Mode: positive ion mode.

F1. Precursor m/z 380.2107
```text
* 81.0342 -> 8 C5H5O+
* 83.0862 -> 7 C6H11+
* 88.1127 -> 100 C5H14N+
* 95.0497 -> 4 C6H7O+
* 175.1120 -> 7 C12H15O+
* 193.1226 -> 28 C12H17O2+
* 211.1331 -> 53 C12H19O3+
* 221.0924 -> 5
* 280.2274 -> 36 C17H30NO2+ (loss of H4O4S)
* 282.2430 -> 17 C17H32NO2+ (loss of H2O4S)
* 298.2380 -> 5 C17H32NO3+ (loss of H2O3S)
* 362.1992 -> 42 C17H32NO5S+ (loss of H2O)
```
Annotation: Ion formula probably C17H34NO6S+. Observed at 327 s.

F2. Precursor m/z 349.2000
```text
* 81.0707 -> 6 C6H9+
* 93.0704 -> 4 C7H9+
* 95.0860 -> 7 C7H11+
* 105.0705 -> 4 C8H9+
* 107.0861 -> 5 C8H11+
* 109.1016 -> 6 C8H13+
* 119.0860 -> 5 C9H11+
* 121.1017 -> 5 C9H13+
* 133.1012 -> 5 C10H13+
* 135.0805 -> 4 C9H11O+
* 137.0462 -> 4
* 145.1013 -> 3 C11H13+
* 147.1172 -> 4 C11H15+
* 161.0961 -> 4 C11H13O+
* 225.1640 -> 6 C17H21+
* 229.1947 -> 3 C17H25+
* 239.1798 -> 11 C18H23+
* 243.1743 -> 7 C17H23O+
* 257.1902 -> 29 C18H25O+ (loss of C2H4O4)
* 267.1749 -> 6 C19H23O+ (loss of CH6O4)
* 277.2158 -> 5 C18H29O2+ (loss of C2O3)
* 285.1851 -> 44 C19H25O2+ (loss of CH2O2 + H2O)
* 289.1798 -> 10 C18H25O3+ (loss of C2H4O2)
* 295.2273 -> 3
* 303.1956 -> 56 C19H27O3+ (loss of CH2O2)
* 313.1804 -> 5 C20H25O3+ (loss of 2 H2O)
* 331.1902 -> 25 C20H27O4+ (loss of H2O)
* 349.1999 -> 100 precursor
```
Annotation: Likely formula C20H28O5 ([M+H]+, ion C20H29O5+). Observed at 338 s.
Candidates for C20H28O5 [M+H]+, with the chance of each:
  9% Gibberellin A53, C=C1CC23CC1(O)CCC2C1(C)CCCC(C)(C(=O)O)C1C3C(=O)O
  7% C=C1CC23CC1CCC2C1(CO)CCCC(C)(C(=O)O)C1C3C(=O)O
  3% C=C1CC2(C=O)CC1CCC2C1(C)CCCC(C)(C(=O)O)C1C(=O)O
  81% none of these

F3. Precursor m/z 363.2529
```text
* 81.0706 -> 12 C6H9+
* 93.0705 -> 7 C7H9+
* 95.0862 -> 11 C7H11+
* 105.0704 -> 21 C8H9+
* 107.0860 -> 12 C8H11+
* 109.1016 -> 9 C8H13+
* 119.0859 -> 8 C9H11+
* 121.1015 -> 14 C9H13+
* 131.0858 -> 12 C10H11+
* 133.1015 -> 19 C10H13+
* 135.1170 -> 11 C10H15+
* 145.1014 -> 14 C11H13+
* 147.1170 -> 13 C11H15+
* 157.1017 -> 9 C12H13+
* 159.1171 -> 37 C12H15+
* 161.1327 -> 14 C12H17+
* 173.1327 -> 11 C13H17+
* 185.1327 -> 7 C14H17+
* 199.1483 -> 7 C15H19+
* 253.1953 -> 52
* 271.2059 -> 33
* 281.2267 -> 19 C21H29+ (loss of CH6O4)
* 291.2117 -> 8
* 299.2368 -> 26
* 309.2210 -> 26 C22H29O+ (loss of 3 H2O)
* 327.2321 -> 100 C22H31O2+ (loss of 2 H2O)
* 345.2428 -> 71 C22H33O3+ (loss of H2O)
* 363.2569 -> 29 precursor
```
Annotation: Level 3: related to the [M+H-H2O]+ ion of cholic acid, CC(CCC(=O)O)C1CCC2C3C(O)CC4CC(O)CCC4(C)C3CC(O)C12C, with -C2H4 (-28.0313 Da). Ion formula C22H35O4+. The formula is firmer than the structure. Observed at 363 s.

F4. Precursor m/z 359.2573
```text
* 81.0706 -> 24 C6H9+
* 93.0705 -> 13 C7H9+
* 95.0861 -> 22 C7H11+
* 105.0704 -> 16 C8H9+
* 107.0860 -> 19 C8H11+
* 109.1017 -> 20 C8H13+
* 119.0858 -> 13 C9H11+
* 121.1016 -> 24 C9H13+
* 123.1172 -> 8
* 131.0859 -> 9 C10H11+
* 133.1014 -> 14 C10H13+
* 135.1170 -> 15 C10H15+
* 145.1016 -> 12 C11H13+
* 147.1171 -> 19 C11H15+
* 149.1329 -> 13 C11H17+
* 159.1170 -> 33 C12H15+
* 161.1327 -> 23 C12H17+
* 173.1330 -> 15 C13H17+
* 175.1485 -> 10 C13H19+
* 179.1071 -> 8 C11H15O2+
* 185.1326 -> 11 C14H17+
* 199.1482 -> 11 C15H19+
* 213.1639 -> 9 C16H21+
* 254.1181 -> 15
* 281.2263 -> 19
* 305.2539 -> 10
* 323.2334 -> 18
* 341.2480 -> 100 C23H33O2+ (loss of H2O)
```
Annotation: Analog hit: Muricholic acid | CC(CCC(=O)O)C1CCC2C3C(O)C(O)C4CC(O)CCC4(C)C3CCC12C | [M+H-2H2O]+ | delta -14.0157 | -CH2. Ion formula C23H35O3+. The scaffold is a hypothesis. Observed at 363 s.

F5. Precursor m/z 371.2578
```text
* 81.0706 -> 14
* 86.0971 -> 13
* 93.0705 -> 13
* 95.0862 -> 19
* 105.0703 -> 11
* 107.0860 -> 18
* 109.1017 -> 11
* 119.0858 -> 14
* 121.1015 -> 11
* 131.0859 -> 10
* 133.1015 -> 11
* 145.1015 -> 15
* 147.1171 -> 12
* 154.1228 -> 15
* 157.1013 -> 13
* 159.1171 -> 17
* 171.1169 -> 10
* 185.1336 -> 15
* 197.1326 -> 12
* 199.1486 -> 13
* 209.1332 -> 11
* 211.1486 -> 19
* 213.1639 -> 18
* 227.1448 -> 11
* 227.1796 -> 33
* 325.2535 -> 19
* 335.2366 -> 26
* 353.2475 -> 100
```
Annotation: No annotation. Observed at 364 s.

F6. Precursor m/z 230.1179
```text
* 105.0704 -> 100 C8H9+
* 117.0701 -> 9 C9H9+
* 172.1122 -> 37 C12H14N+ (loss of C2H2O2)
* 184.1123 -> 84 C13H14N+ (loss of CH2O2)
* 202.1228 -> 13 C13H16NO+ (loss of CO)
* 212.1071 -> 89 C14H14NO+ (loss of H2O)
* 230.1179 -> 19 precursor
```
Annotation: Likely formula C14H15NO2 ([M+H]+, ion C14H16NO2+). Observed at 369 s.
Candidates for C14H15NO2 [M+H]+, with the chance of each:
  30% Ganodine, O=Cc1ccc(CO)n1CCc1ccccc1
  6% O=C(CO)c1cccn1CCc1ccccc1 (in silico)
  64% none of these

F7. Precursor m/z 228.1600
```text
* 75.0448 -> 7 C3H7O2+
* 94.0294 -> 11 C5H4NO+
* 98.0606 -> 5 C5H8NO+
* 126.0553 -> 86 C6H8NO2+
* 158.0814 -> 13 C7H12NO3+ (loss of C5H10)
* 196.1335 -> 100 C11H18NO2+ (loss of CH4O)
* 228.1597 -> 38 precursor
```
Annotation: Ion formula C12H22NO3+; adduct and structure open. Observed at 371 s.

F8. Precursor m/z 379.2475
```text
* 81.0706 -> 3 C6H9+
* 95.0861 -> 3 C7H11+
* 105.0703 -> 2 C8H9+
* 107.0860 -> 3 C8H11+
* 109.1016 -> 3 C8H13+
* 119.0859 -> 2 C9H11+
* 121.1016 -> 3 C9H13+
* 133.1015 -> 2 C10H13+
* 136.0619 -> 3
* 145.1014 -> 2 C11H13+
* 147.1169 -> 2 C11H15+
* 157.1015 -> 2 C12H13+
* 159.1173 -> 3 C12H15+
* 169.1009 -> 3 C13H13+
* 171.1170 -> 3 C13H15+
* 197.1331 -> 2 C15H17+
* 251.1798 -> 7 C19H23+
* 253.1951 -> 3 C19H25+
* 269.1909 -> 6 C19H25O+
* 269.2268 -> 2 C20H29+
* 279.2106 -> 4 C21H27+
* 297.2213 -> 16 C21H29O+ (loss of CH6O4)
* 315.2326 -> 3 C21H31O2+ (loss of CH2O2 + H2O)
* 325.2160 -> 17 C22H29O2+ (loss of 3 H2O)
* 343.2260 -> 8
* 361.1994 -> 2
* 361.2375 -> 12 C22H33O4+ (loss of H2O)
* 379.2474 -> 100 precursor
```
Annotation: Likely formula C22H34O5 ([M+H]+, ion C22H35O5+). Observed at 371 s.
Candidates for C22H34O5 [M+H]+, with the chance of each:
  4% CC(C(=O)O)C1CCC2C3C(O)CC4CC(O)CCC4(C)C3CC(=O)C12C
  4% CC(C(=O)O)C1CCC2C3C(=O)CC4CC(O)CCC4(C)C3C(O)CC12C
  3% CC(O)C1CCC2C3=C(C(O)CC21C)C1(C)CCC(O)C(C(=O)O)C1CC3
  89% none of these

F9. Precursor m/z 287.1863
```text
* 79.0549 -> 19 C6H7+
* 81.0706 -> 94 C6H9+
* 83.0861 -> 14 C6H11+
* 85.0654 -> 8 C5H9O+
* 91.0548 -> 15 C7H7+
* 93.0705 -> 61 C7H9+
* 95.0861 -> 45 C7H11+
* 97.0654 -> 18 C6H9O+
* 99.0810 -> 11 C6H11O+
* 103.0395 -> 22 C4H7O3+
* 105.0705 -> 9 C8H9+
* 107.0860 -> 27 C8H11+
* 109.1017 -> 8 C8H13+
* 111.0809 -> 12 C7H11O+
* 117.0703 -> 20 C9H9+
* 121.1016 -> 22 C9H13+
* 131.0858 -> 19 C10H11+
* 133.1014 -> 27 C10H13+
* 135.1171 -> 55 C10H15+
* 149.1327 -> 100 C11H17+
* 159.1171 -> 96 C12H15+
* 161.1326 -> 13 C12H17+
* 177.1276 -> 68 C12H17O+
* 179.1433 -> 13 C12H19O+
* 195.1382 -> 87 C12H19O2+ (loss of C3H8O3)
* 213.1482 -> 12 C12H21O3+ (loss of C3H6O2)
* 269.1747 -> 26 C15H25O4+ (loss of H2O)
* 270.1491 -> 30
```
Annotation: Ion formula C15H27O5+; adduct and structure open. Observed at 377 s.

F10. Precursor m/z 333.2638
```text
* 79.0549 -> 7 C6H7+
* 81.0705 -> 53 C6H9+
* 83.0862 -> 9 C6H11+
* 93.0705 -> 13 C7H9+
* 95.0861 -> 59 C7H11+
* 97.1017 -> 9 C7H13+
* 105.0704 -> 6 C8H9+
* 107.0860 -> 14 C8H11+
* 109.1016 -> 41 C8H13+
* 119.0859 -> 7 C9H11+
* 121.1015 -> 19 C9H13+
* 123.1172 -> 24 C9H15+
* 131.0857 -> 5 C10H11+
* 133.1014 -> 10 C10H13+
* 135.1170 -> 17 C10H15+
* 137.1327 -> 11 C10H17+
* 145.1013 -> 6 C11H13+
* 147.1169 -> 13 C11H15+
* 149.1327 -> 9 C11H17+
* 159.1170 -> 6 C12H15+
* 161.1326 -> 12 C12H17+
* 165.1275 -> 6
* 173.1328 -> 9 C13H17+
* 187.1481 -> 6
* 243.2110 -> 14 C18H27+ (loss of H10O5)
* 261.2215 -> 34 C18H29O+ (loss of H8O4)
* 279.2320 -> 100 C18H31O2+ (loss of 3 H2O)
* 297.2424 -> 11 C18H33O3+ (loss of 2 H2O)
```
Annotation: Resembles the [M+H]+ spectrum of 13,14-dihydro Prostaglandin F1-alpha (CCCCCC(O)CCC1C(O)CC(O)C1CCCCCCC(=O)O, m/z 359.2792); the precursor differs by -C2H2. Ion C18H37O5+, neutral C18H36O5. Suggests C2H2 fewer. Treat the relationship as a lead only. Observed at 381 s.

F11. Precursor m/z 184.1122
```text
* 80.0501 -> 7 C5H6N+
* 89.0426 -> 4
* 91.0548 -> 36 C7H7+ (loss of C6H7N)
* 105.0704 -> 70 C8H9+ (loss of C5H5N)
* 117.0703 -> 18 C9H9+ (loss of C4H5N)
* 141.0700 -> 3 C11H9+ (loss of C2H5N)
* 156.0840 -> 3
* 167.0856 -> 9 C13H11+ (loss of NH3)
* 169.0887 -> 7
* 182.0967 -> 8
* 184.1122 -> 100 precursor
```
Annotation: Ion formula C13H14N+; adduct and structure open. Observed at 382 s.

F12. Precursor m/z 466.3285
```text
* 83.0611 -> 3 C4H7N2+
* 95.0610 -> 7 C5H7N2+
* 110.0718 -> 45 C5H8N3+
* 112.0873 -> 5 C5H10N3+
* 156.0770 -> 20 C6H10N3O2+
* 271.2055 -> 2 C19H27O+
* 395.2949 -> 5 C25H37N3O+•
* 413.3053 -> 4
* 420.3225 -> 19 C24H42N3O3+ (loss of CH2O2)
* 422.3383 -> 3 C24H44N3O3+ (loss of CO2)
* 466.3285 -> 100 precursor
```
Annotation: Ion formula C25H44N3O5+; adduct and structure open. Observed at 394 s.

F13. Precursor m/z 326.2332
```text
* 79.0548 -> 6 C6H7+
* 81.0705 -> 8 C6H9+
* 83.0498 -> 6 C5H7O+
* 86.0971 -> 100 C5H12N+
* 91.0547 -> 4 C7H7+
* 93.0705 -> 12 C7H9+
* 95.0861 -> 7 C7H11+
* 105.0704 -> 4 C8H9+
* 107.0860 -> 11 C8H11+
* 121.1016 -> 4 C9H13+
* 128.1074 -> 8 C7H14NO+
* 131.0857 -> 5 C10H11+
* 132.1022 -> 85 C6H14NO2+
* 133.1015 -> 17 C10H13+
* 135.1171 -> 21 C10H15+
* 149.1327 -> 14 C11H17+
* 153.1275 -> 4 C10H17O+
* 159.1170 -> 8 C12H15+
* 177.1277 -> 18 C12H17O+
* 227.0817 -> 55
* 255.0766 -> 60
* 262.2163 -> 17 C17H28NO+ (loss of CH2O2 + H2O)
* 280.2272 -> 8 C17H30NO2+ (loss of CH2O2)
* 290.2119 -> 9 C18H28NO2+ (loss of 2 H2O)
* 308.2224 -> 23 C18H30NO3+ (loss of H2O)
* 326.2332 -> 19 precursor
```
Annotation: Ion formula C18H32NO4+; adduct and structure open. Observed at 395 s.
Candidates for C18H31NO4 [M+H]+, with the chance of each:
  21% N-<9,10-dihydrojasmonoyl>-(S)-isoleucine, CCCCCC1C(=O)CCC1CC(=O)NC(C(=O)O)C(C)CC
  79% none of these

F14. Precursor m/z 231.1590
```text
* 79.0550 -> 6 C6H7+
* 81.0706 -> 22 C6H9+
* 83.0862 -> 28 C6H11+
* 91.0548 -> 4 C7H7+
* 93.0705 -> 25 C7H9+
* 95.0861 -> 16 C7H11+
* 97.0654 -> 18 C6H9O+
* 97.1017 -> 7 C7H13+
* 107.0860 -> 22 C8H11+
* 109.1017 -> 12 C8H13+
* 111.0809 -> 15 C7H11O+
* 121.1016 -> 15 C9H13+
* 125.0965 -> 7 C8H13O+
* 131.0857 -> 5 C10H11+
* 133.1014 -> 4 C10H13+ (loss of C2H10O4)
* 135.1171 -> 11 C10H15+ (loss of C2H8O4)
* 149.1327 -> 100 C11H17+ (loss of CH6O4)
* 159.1171 -> 20 C12H15+ (loss of H8O4)
* 167.1433 -> 47 C11H19O+ (loss of CH2O2 + H2O)
* 177.1277 -> 11 C12H17O+ (loss of 3 H2O)
* 195.1380 -> 9 C12H19O2+ (loss of 2 H2O)
* 213.1487 -> 8 C12H21O3+ (loss of H2O)
* 231.1590 -> 72 precursor
```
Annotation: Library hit: Dodecanedioic acid; C12H22O4; [M+H]+; O=C(O)CCCCCCCCCCC(=O)O. Lipid shorthand: FA 12:1;O2. Chain, branch and double-bond positions are not determined. Observed at 401 s.

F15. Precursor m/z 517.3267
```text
* 81.0706 -> 11 C6H9+
* 93.0706 -> 10 C7H9+
* 95.0863 -> 10 C7H11+
* 97.1018 -> 6 C7H13+
* 107.0859 -> 6 C8H11+
* 109.1017 -> 7 C8H13+
* 121.1017 -> 7 C9H13+
* 125.0965 -> 7 C8H13O+
* 127.0508 -> 7 C5H7N2O2+
* 133.1015 -> 6 C10H13+
* 144.0811 -> 10 C10H10N+
* 146.0604 -> 27 C9H8NO+
* 147.1172 -> 7 C11H15+
* 151.1121 -> 8 C10H15O+
* 188.0709 -> 100 C11H10NO2+
* 205.0976 -> 21 C11H13N2O2+
* 309.0751 -> 8
* 310.1807 -> 20 C20H24NO2+
* 322.1801 -> 7
* 364.1892 -> 9
* 382.2016 -> 45
* 399.2269 -> 14
* 446.2692 -> 7 C29H36NO3+ (loss of H9NO3)
* 464.2827 -> 25 C29H38NO4+ (loss of 2 H2O + NH3)
* 481.3009 -> 9
* 482.2916 -> 30 C29H40NO5+ (loss of H2O + NH3)
* 499.3072 -> 13
* 500.3008 -> 7 C29H42NO6+ (loss of NH3)
```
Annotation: Likely formula C29H44N2O6 ([M+H]+, ion C29H45N2O6+). Observed at 406 s.

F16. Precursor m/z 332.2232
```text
* 175.1120 -> 4 C12H15O+
* 195.1171 -> 13
* 251.1799 -> 41 C19H23+ (loss of CH7NO3)
* 269.1903 -> 100 C19H25O+ (loss of CH5NO2)
* 297.1853 -> 17 C20H25O2+ (loss of H2O + NH3)
* 315.1958 -> 48 C20H27O3+ (loss of NH3)
```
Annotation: Likely formula C20H26O3 ([M+NH4]+, ion C20H30NO3+). Observed at 407 s.

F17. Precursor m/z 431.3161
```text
* 81.0706 -> 16 C6H9+
* 93.0705 -> 13 C7H9+
* 95.0861 -> 29 C7H11+
* 105.0703 -> 13 C8H9+
* 107.0861 -> 13 C8H11+
* 109.1016 -> 14 C8H13+
* 119.0859 -> 13 C9H11+
* 121.1015 -> 15 C9H13+
* 131.0857 -> 9 C10H11+
* 133.1014 -> 13 C10H13+
* 135.1170 -> 11 C10H15+
* 137.0460 -> 15
* 145.1013 -> 15 C11H13+
* 147.1170 -> 18 C11H15+
* 149.1327 -> 10 C11H17+
* 159.1169 -> 31 C12H15+
* 161.1327 -> 23 C12H17+
* 173.1326 -> 18 C13H17+
* 175.1483 -> 10 C13H19+
* 185.1328 -> 10 C14H17+
* 187.1484 -> 10 C14H19+
* 199.1483 -> 11 C15H19+
* 213.1639 -> 12 C16H21+
* 241.1953 -> 13 C18H25+
* 255.2109 -> 16 C19H27+
* 395.2950 -> 33 C27H39O2+ (loss of 2 H2O)
* 413.3056 -> 100 C27H41O3+ (loss of H2O)
* 431.3169 -> 12 precursor
```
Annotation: Ion formula C27H43O4+; adduct and structure open. Observed at 410 s.

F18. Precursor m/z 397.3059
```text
* 81.0706 -> 9 C6H9+
* 87.0923 -> 54 C4H11N2+
* 88.0763 -> 12 C4H10NO+
* 93.0704 -> 7 C7H9+
* 95.0861 -> 9 C7H11+
* 107.0861 -> 6 C8H11+
* 109.1016 -> 8 C8H13+
* 119.0859 -> 6 C9H11+
* 127.1122 -> 8 C8H15O+
* 128.1153 -> 6
* 135.1172 -> 6 C10H15+
* 151.0754 -> 13 C9H11O2+
* 163.0756 -> 14 C10H11O2+
* 175.1120 -> 5 C12H15O+
* 209.1150 -> 12
* 247.2059 -> 8 C17H27O+
* 257.1901 -> 8
* 275.2007 -> 13
* 280.2356 -> 23
* 315.1940 -> 27
* 332.2586 -> 48 C21H34NO2+ (loss of CH7NO2)
* 335.2200 -> 9
* 361.2850 -> 62 C22H37N2O2+ (loss of 2 H2O)
* 362.2069 -> 10
* 362.2697 -> 15 C22H36NO3+ (loss of H2O + NH3)
* 379.2163 -> 13
* 379.2957 -> 100 C22H39N2O3+ (loss of H2O)
* 397.3078 -> 71 precursor
```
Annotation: Ion formula probably C22H41N2O4+. Observed at 420 s.

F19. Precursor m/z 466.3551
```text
* 81.0706 -> 5 C6H9+
* 95.0861 -> 9 C7H11+
* 97.1017 -> 8 C7H13+
* 109.1017 -> 6 C8H13+
* 129.0702 -> 7 C10H9+
* 145.1015 -> 7 C11H13+
* 157.1014 -> 6 C12H13+
* 159.1171 -> 6 C12H15+
* 169.1014 -> 7 C13H13+
* 183.1172 -> 5 C14H15+
* 185.1327 -> 6 C14H17+
* 197.1327 -> 7 C15H17+
* 209.1331 -> 13 C16H17+
* 211.1485 -> 39 C16H19+
* 225.1642 -> 5 C17H21+
* 239.1799 -> 5 C18H23+
* 251.1797 -> 7 C19H23+
* 252.1875 -> 9
* 253.1954 -> 25 C19H25+
* 269.1904 -> 10
* 270.1979 -> 16
* 271.2059 -> 16
* 295.2050 -> 5
* 313.2167 -> 10
* 353.2477 -> 6 C24H33O2+
* 377.2839 -> 16 C27H37O+ (loss of H11NO4)
* 395.2949 -> 100 C27H39O2+ (loss of H9NO3)
* 413.3054 -> 61 C27H41O3+ (loss of 2 H2O + NH3)
```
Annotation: Ion formula C27H48NO5+; adduct and structure open. Observed at 425 s.

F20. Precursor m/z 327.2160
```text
* 79.0550 -> 35 C6H7+
* 81.0706 -> 60 C6H9+
* 83.0862 -> 25 C6H11+
* 85.0655 -> 33 C5H9O+
* 93.0705 -> 62 C7H9+
* 95.0862 -> 63 C7H11+
* 97.0654 -> 21 C6H9O+
* 97.1018 -> 27 C7H13+
* 107.0861 -> 58 C8H11+
* 109.1017 -> 37 C8H13+
* 111.0810 -> 37 C7H11O+
* 119.0860 -> 23 C9H11+
* 121.1016 -> 92 C9H13+
* 125.0965 -> 30 C8H13O+
* 133.1015 -> 29 C10H13+
* 135.1171 -> 100 C10H15+
* 139.1120 -> 25 C9H15O+
* 149.1328 -> 22 C11H17+
* 153.1278 -> 25 C10H17O+
* 207.1383 -> 39 C13H19O2+
* 217.1433 -> 22 C11H21O4+
* 259.2061 -> 26
* 263.2008 -> 36 C17H27O2+ (loss of CH2O2 + H2O)
* 267.1960 -> 43 C16H27O3+ (loss of C2H4O2)
* 273.1851 -> 21 C18H25O2+ (loss of 3 H2O)
* 277.2164 -> 72
* 291.1965 -> 43 C18H27O3+ (loss of 2 H2O)
* 327.2174 -> 54 precursor
```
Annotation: Ion formula probably C18H31O5+. Observed at 426 s.

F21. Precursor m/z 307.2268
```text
* 79.0550 -> 13 C6H7+
* 81.0706 -> 27 C6H9+
* 83.0863 -> 11 C6H11+
* 93.0705 -> 19 C7H9+
* 95.0497 -> 17 C6H7O+
* 95.0861 -> 28 C7H11+
* 97.0654 -> 11 C6H9O+
* 105.0703 -> 16 C8H9+
* 107.0861 -> 23 C8H11+
* 109.1018 -> 12 C8H13+
* 111.0809 -> 100 C7H11O+
* 119.0859 -> 21 C9H11+
* 121.1015 -> 17 C9H13+
* 123.0807 -> 15 C8H11O+
* 125.0966 -> 10 C8H13O+
* 131.0857 -> 14 C10H11+
* 133.1016 -> 13 C10H13+
* 145.1014 -> 16 C11H13+
* 149.0961 -> 15 C10H13O+
* 151.1119 -> 26 C10H15O+
* 159.1174 -> 12 C12H15+
* 163.1121 -> 14 C11H15O+
* 213.0484 -> 11
* 225.1129 -> 28
* 234.1184 -> 12
* 275.2007 -> 49 C18H27O2+ (loss of CH4O)
* 289.1797 -> 19
* 307.2263 -> 33 precursor
```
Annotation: Ion formula C19H31O3+; adduct and structure open. Observed at 433 s.

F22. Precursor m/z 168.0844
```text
* 89.0426 -> 5 C4H9S+ (loss of C5H5N)
* 94.0657 -> 58 C6H8N+ (loss of C3H6S)
* 108.0812 -> 21 C7H10N+ (loss of C2H4S)
* 120.0810 -> 100 C8H10N+ (loss of CH4S)
* 134.0966 -> 7 C9H12N+ (loss of H2S)
* 168.0843 -> 32 precursor
```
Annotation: Ion formula probably C9H14NS+. Observed at 434 s.
Candidates, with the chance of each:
  14% 3-(3-methylsulfanylpropyl)pyridine, CSCCCc1cccnc1 as [M+H]+
  6% [1-(3-methylsulfanylpropyl)pyrrol-2-yl]methanol, CSCCCn1cccc1CO as [M+H-H2O]+
  80% none of these

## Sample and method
Species: Mus musculus
MS platform: Q Exactive
Study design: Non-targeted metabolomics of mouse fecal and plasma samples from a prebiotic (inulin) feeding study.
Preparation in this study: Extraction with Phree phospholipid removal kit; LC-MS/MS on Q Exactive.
Extract: Phree phospholipid removal kit
Material: feces
Treatment: inulin prebiotic
Study: Plasma and Fecal Samples
